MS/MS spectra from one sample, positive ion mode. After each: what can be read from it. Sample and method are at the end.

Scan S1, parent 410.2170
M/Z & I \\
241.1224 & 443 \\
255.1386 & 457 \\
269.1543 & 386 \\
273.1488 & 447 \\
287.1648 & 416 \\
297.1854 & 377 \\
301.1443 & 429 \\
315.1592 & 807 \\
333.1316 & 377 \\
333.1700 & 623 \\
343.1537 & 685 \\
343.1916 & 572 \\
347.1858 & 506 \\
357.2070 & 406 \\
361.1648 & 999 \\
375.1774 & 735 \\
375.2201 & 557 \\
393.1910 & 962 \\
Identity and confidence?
Likely formula C21H28O7 ([M+NH4]+, ion C21H32NO7+). Confidence 0.96. Observed at 9.3 min.
Peak formulas, by exact mass: m/z 269.1543 C18H21O2+; m/z 273.1488 C17H21O3+; m/z 287.1648 C18H23O3+; m/z 297.1854 C20H25O2+; m/z 301.1443 C18H21O4+; m/z 315.1592 C19H23O4+ (C2H9NO3 lost); m/z 333.1700 C19H25O5+ (C2H7NO2 lost); m/z 343.1537 C20H23O5+ (CH9NO2 lost); m/z 347.1858 C20H27O5+ (CH5NO2 lost); m/z 361.1648 C20H25O6+ (CH7NO lost); m/z 393.1910 C21H29O7+ (NH3 lost)

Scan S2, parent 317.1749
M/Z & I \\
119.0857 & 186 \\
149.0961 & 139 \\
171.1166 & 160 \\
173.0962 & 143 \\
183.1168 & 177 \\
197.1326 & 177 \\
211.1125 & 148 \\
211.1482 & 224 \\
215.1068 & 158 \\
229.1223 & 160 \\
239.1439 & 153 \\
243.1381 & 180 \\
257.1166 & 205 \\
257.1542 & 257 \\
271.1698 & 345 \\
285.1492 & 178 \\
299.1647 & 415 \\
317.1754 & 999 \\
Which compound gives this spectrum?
Composition C19H25O4+; not identified further. Confidence 1.00. Observed at 9.3 min.
Peak formulas, by exact mass: m/z 119.0857 C9H11+; m/z 149.0961 C10H13O+; m/z 171.1166 C13H15+; m/z 173.0962 C12H13O+; m/z 183.1168 C14H15+; m/z 197.1326 C15H17+; m/z 211.1125 C15H15O+; m/z 211.1482 C16H19+; m/z 215.1068 C14H15O2+; m/z 229.1223 C15H17O2+ (C4H8O2 lost); m/z 239.1439 C17H19O+ (C2H6O3 lost); m/z 243.1381 C16H19O2+ (C3H6O2 lost); m/z 257.1542 C17H21O2+ (C2H4O2 lost); m/z 271.1698 C18H23O2+ (CH2O2 lost); m/z 285.1492 C18H21O3+ (CH4O lost); m/z 299.1647 C19H23O3+ (H2O lost); m/z 317.1754 C19H25O4+ (precursor)

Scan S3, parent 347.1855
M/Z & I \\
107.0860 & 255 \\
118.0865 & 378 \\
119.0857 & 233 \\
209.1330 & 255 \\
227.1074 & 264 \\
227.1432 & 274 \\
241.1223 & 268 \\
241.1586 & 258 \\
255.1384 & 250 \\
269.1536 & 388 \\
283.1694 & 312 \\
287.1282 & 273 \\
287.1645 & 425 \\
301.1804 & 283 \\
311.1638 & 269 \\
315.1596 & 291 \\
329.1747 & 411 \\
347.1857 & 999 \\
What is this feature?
Composition C20H27O5+; not identified further. Confidence 1.00. Observed at 9.3 min.
Peak formulas, by exact mass: m/z 107.0860 C8H11+; m/z 119.0857 C9H11+; m/z 209.1330 C16H17+; m/z 227.1074 C15H15O2+; m/z 227.1432 C16H19O+; m/z 241.1223 C16H17O2+; m/z 241.1586 C17H21O+; m/z 255.1384 C17H19O2+ (C3H8O3 lost); m/z 269.1536 C18H21O2+ (C2H6O3 lost); m/z 283.1694 C19H23O2+ (CH2O2 + H2O lost); m/z 287.1282 C17H19O4+ (C3H8O lost); m/z 287.1645 C18H23O3+ (C2H4O2 lost); m/z 301.1804 C19H25O3+ (CH2O2 lost); m/z 311.1638 C20H23O3+ (2 H2O lost); m/z 315.1596 C19H23O4+ (CH4O lost); m/z 329.1747 C20H25O4+ (H2O lost); m/z 347.1857 C20H27O5+ (precursor)

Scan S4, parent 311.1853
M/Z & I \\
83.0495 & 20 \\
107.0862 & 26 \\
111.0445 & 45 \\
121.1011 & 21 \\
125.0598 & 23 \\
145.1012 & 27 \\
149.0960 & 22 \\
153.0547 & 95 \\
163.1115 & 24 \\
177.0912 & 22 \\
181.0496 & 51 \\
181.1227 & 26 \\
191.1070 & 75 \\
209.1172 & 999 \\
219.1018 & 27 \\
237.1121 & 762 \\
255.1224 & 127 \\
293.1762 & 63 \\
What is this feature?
Best ion formula, uncertain: C17H27O5+. Confidence 0.83. Observed at 9.3 min.
Peak formulas, by exact mass: m/z 111.0445 C6H7O2+; m/z 153.0547 C8H9O3+; m/z 181.0496 C9H9O4+; m/z 191.1070 C12H15O2+; m/z 209.1172 C12H17O3+; m/z 237.1121 C13H17O4+ (C4H10O lost); m/z 255.1224 C13H19O5+ (C4H8 lost); m/z 293.1762 C17H25O4+ (H2O lost)

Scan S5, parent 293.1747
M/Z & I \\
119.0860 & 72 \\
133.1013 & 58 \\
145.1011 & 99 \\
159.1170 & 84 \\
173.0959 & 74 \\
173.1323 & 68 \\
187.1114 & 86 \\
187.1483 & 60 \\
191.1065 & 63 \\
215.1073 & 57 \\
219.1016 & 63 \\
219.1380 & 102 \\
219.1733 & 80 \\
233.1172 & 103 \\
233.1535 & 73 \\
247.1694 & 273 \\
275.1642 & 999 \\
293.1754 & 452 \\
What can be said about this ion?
Likely formula C17H24O4 ([M+H]+, ion C17H25O4+). Confidence 0.80. Observed at 9.3 min.
Peak formulas, by exact mass: m/z 119.0860 C9H11+; m/z 133.1013 C10H13+; m/z 145.1011 C11H13+; m/z 159.1170 C12H15+; m/z 173.0959 C12H13O+; m/z 173.1323 C13H17+; m/z 187.1114 C13H15O+; m/z 187.1483 C14H19+; m/z 191.1065 C12H15O2+; m/z 215.1073 C14H15O2+ (C3H10O2 lost); m/z 219.1016 C13H15O3+ (C4H10O lost); m/z 219.1380 C14H19O2+ (C3H6O2 lost); m/z 233.1172 C14H17O3+ (C3H8O lost); m/z 233.1535 C15H21O2+ (C2H4O2 lost); m/z 247.1694 C16H23O2+ (CH2O2 lost); m/z 275.1642 C17H23O3+ (H2O lost); m/z 293.1754 C17H25O4+ (precursor)

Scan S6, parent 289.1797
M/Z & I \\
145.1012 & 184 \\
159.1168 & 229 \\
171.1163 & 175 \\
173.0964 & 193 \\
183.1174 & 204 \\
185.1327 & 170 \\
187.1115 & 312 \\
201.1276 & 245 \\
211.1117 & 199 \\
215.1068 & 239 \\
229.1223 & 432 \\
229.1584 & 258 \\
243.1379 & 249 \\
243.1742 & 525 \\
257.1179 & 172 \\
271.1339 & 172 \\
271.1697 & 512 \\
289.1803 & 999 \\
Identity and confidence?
Composition C18H25O3+; not identified further. Confidence 1.00. Observed at 9.4 min.
Peak formulas, by exact mass: m/z 145.1012 C11H13+; m/z 159.1168 C12H15+; m/z 171.1163 C13H15+; m/z 173.0964 C12H13O+; m/z 183.1174 C14H15+; m/z 185.1327 C14H17+; m/z 187.1115 C13H15O+; m/z 201.1276 C14H17O+ (C4H8O2 lost); m/z 211.1117 C15H15O+ (C3H10O2 lost); m/z 215.1068 C14H15O2+ (C4H10O lost); m/z 229.1223 C15H17O2+ (C3H8O lost); m/z 229.1584 C16H21O+ (C2H4O2 lost); m/z 243.1379 C16H19O2+ (C2H6O lost); m/z 243.1742 C17H23O+ (CH2O2 lost); m/z 271.1697 C18H23O2+ (H2O lost); m/z 289.1803 C18H25O3+ (precursor)

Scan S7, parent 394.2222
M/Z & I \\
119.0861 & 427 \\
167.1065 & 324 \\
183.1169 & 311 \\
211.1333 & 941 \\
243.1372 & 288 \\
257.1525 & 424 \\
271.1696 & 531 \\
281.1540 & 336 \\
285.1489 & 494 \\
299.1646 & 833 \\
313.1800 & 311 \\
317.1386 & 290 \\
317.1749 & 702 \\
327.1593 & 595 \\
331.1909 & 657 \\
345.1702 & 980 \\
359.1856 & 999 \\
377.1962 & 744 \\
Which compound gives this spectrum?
Likely formula C21H28O6 ([M+NH4]+, ion C21H32NO6+). Confidence 0.96. Observed at 9.3 min.
Peak formulas, by exact mass: m/z 119.0861 C9H11+; m/z 167.1065 C10H15O2+; m/z 183.1169 C14H15+; m/z 211.1333 C12H19O3+; m/z 271.1696 C18H23O2+; m/z 281.1540 C19H21O2+; m/z 285.1489 C18H21O3+; m/z 299.1646 C19H23O3+ (C2H9NO3 lost); m/z 313.1800 C20H25O3+ (CH7NO3 lost); m/z 317.1386 C18H21O5+ (C3H11NO lost); m/z 317.1749 C19H25O4+ (C2H7NO2 lost); m/z 327.1593 C20H23O4+ (CH9NO2 lost); m/z 331.1909 C20H27O4+ (CH5NO2 lost); m/z 345.1702 C20H25O5+ (CH7NO lost); m/z 359.1856 C21H27O5+ (H2O + NH3 lost); m/z 377.1962 C21H29O6+ (NH3 lost)

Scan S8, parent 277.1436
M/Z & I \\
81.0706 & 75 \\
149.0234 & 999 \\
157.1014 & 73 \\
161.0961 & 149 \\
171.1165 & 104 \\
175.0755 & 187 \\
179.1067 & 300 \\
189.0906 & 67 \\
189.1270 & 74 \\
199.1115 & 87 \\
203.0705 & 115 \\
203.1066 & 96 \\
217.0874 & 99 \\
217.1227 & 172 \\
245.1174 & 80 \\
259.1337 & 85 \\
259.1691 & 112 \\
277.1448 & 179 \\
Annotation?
Composition C16H21O4+; not identified further. Confidence 1.00. Observed at 9.3 min.
Peak formulas, by exact mass: m/z 81.0706 C6H9+; m/z 149.0234 C8H5O3+; m/z 157.1014 C12H13+; m/z 161.0961 C11H13O+; m/z 171.1165 C13H15+; m/z 175.0755 C11H11O2+; m/z 179.1067 C11H15O2+ (C5H6O2 lost); m/z 189.0906 C12H13O2+ (C4H8O2 lost); m/z 189.1270 C13H17O+ (C3H4O3 lost); m/z 199.1115 C14H15O+ (C2H6O3 lost); m/z 203.0705 C12H11O3+ (C4H10O lost); m/z 203.1066 C13H15O2+ (C3H6O2 lost); m/z 217.0874 C13H13O3+ (C3H8O lost); m/z 217.1227 C14H17O2+ (C2H4O2 lost); m/z 245.1174 C15H17O3+ (CH4O lost); m/z 259.1337 C16H19O3+ (H2O lost); m/z 277.1448 C16H21O4+ (precursor)

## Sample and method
Source given for the study: environmental samples
Instrument: Q Exactive
Study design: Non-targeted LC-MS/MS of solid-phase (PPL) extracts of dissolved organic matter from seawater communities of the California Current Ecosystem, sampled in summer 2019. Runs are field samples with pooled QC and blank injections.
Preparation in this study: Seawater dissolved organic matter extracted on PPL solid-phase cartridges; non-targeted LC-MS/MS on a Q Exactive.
Extract: PPL solid-phase extraction
Material: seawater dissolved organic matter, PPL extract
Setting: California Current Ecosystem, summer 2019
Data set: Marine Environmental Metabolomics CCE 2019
